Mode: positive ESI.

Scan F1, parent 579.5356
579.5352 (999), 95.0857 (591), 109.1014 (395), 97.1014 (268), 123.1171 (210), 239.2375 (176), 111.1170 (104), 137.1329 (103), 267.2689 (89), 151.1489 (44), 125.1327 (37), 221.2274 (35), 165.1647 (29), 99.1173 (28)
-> Ion formula C37H71O4+; adduct and structure open. (p = 1.00). tR 29.4 min.
Annotated peaks: 95.0857 = C7H11+; 97.1014 = C7H13+; 99.1173 = C7H15+; 109.1014 = C8H13+; 111.1170 = C8H15+; 123.1171 = C9H15+; 125.1327 = C9H17+; 137.1329 = C10H17+; 151.1489 = C11H19+; 165.1647 = C12H21+; 221.2274 = C16H29+; 239.2375 = C16H31O+; 267.2689 = C18H35O+; 579.5352 = precursor

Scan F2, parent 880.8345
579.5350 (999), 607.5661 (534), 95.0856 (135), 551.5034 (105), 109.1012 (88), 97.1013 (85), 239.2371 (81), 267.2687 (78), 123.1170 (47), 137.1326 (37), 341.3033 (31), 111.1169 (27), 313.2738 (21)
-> Lipid: TG 52:0 (C55H106O6, [M+NH4]+). tR 29.3 min.
Annotated peaks: 95.0856 = C7H11+; 97.1013 = C7H13+; 109.1012 = C8H13+; 123.1170 = C9H15+; 239.2371 = C16H31O+; 267.2687 = C18H35O+; 551.5034 = C35H67O4+; 579.5350 = C37H71O4+; 607.5661 = C39H75O4+

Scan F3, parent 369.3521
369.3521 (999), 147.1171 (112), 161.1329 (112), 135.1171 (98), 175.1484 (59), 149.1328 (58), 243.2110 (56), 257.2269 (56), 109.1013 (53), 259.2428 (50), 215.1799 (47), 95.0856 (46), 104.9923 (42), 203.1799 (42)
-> Ion formula C27H45+; adduct and structure open. (p = 1.00). tR 30.9 min.
Annotated peaks: 95.0856 = C7H11+; 109.1013 = C8H13+; 135.1171 = C10H15+; 147.1171 = C11H15+; 149.1328 = C11H17+; 161.1329 = C12H17+; 175.1484 = C13H19+ (C14H26 lost); 203.1799 = C15H23+ (C12H22 lost); 215.1799 = C16H23+ (C11H22 lost); 243.2110 = C18H27+ (C9H18 lost); 257.2269 = C19H29+ (C8H16 lost); 259.2428 = C19H31+ (C8H14 lost); 369.3521 = precursor

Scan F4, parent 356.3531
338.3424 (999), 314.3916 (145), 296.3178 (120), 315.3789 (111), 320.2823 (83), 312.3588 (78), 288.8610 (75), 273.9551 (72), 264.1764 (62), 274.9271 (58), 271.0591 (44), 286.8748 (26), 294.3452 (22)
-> Ion formula C22H46NO2+; adduct and structure open. (p = 0.94). tR 33.2 min.
Annotated peaks: 338.3424 = C22H44NO+ (H2O lost)

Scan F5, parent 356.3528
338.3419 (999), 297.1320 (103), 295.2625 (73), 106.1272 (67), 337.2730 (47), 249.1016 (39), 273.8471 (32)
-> Ion formula C22H46NO2+; adduct and structure open. (p = 0.99). tR 31.1 min.
Annotated peaks: 338.3419 = C22H44NO+ (H2O lost)

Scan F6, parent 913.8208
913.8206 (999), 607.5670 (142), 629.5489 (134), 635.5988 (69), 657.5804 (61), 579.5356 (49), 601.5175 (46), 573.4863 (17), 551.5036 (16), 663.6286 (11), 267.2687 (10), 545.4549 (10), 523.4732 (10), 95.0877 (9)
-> Ion C57H110NaO6+, likely [M+Na]+ of C57H110O6; structure open. Likely class: Glycerolipids. (p = 0.98). tR 29.6 min.
Annotated peaks: 267.2687 = C18H35O+; 523.4732 = C33H63O4+; 545.4549 = C33H62NaO4+; 551.5036 = C35H67O4+; 573.4863 = C35H66NaO4+; 579.5356 = C37H71O4+; 601.5175 = C37H70NaO4+; 607.5670 = C39H75O4+; 629.5489 = C39H74NaO4+; 635.5988 = C41H79O4+; 657.5804 = C41H78NaO4+; 913.8206 = precursor

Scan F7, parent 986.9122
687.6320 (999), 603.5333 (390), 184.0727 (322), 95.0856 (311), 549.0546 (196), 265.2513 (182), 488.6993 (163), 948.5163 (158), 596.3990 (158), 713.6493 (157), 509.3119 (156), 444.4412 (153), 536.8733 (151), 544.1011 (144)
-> triacylglycerol; TG 60:3; C63H116O6; [M+NH4]+. Only the total of carbons and double bonds is known. tR 29.5 min.
Annotated peaks: 95.0856 = C7H11+; 444.4412 = C27H58NO3+

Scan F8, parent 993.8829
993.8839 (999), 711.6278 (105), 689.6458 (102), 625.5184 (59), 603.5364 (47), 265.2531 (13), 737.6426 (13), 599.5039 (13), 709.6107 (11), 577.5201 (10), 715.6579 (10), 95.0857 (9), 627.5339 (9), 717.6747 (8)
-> Best ion formula, uncertain: C63H118NaO6+. tR 30.0 min.
Annotated peaks: 95.0857 = C7H11+; 265.2531 = C18H33O+; 577.5201 = C37H69O4+; 599.5039 = C39H67O4+; 603.5364 = C39H71O4+; 625.5184 = C39H70NaO4+; 689.6458 = C45H85O4+; 709.6107 = C45H82NaO4+; 715.6579 = C45H88NaO4+; 737.6426 = C47H86NaO4+; 993.8839 = precursor

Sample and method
Organism or sample type: Homo sapiens
Instrument: LTQ Orbitrap Velos
This injection: material: cells; time: 48 h; treatment: viral protein N plasmid; strain: HEK293T
Data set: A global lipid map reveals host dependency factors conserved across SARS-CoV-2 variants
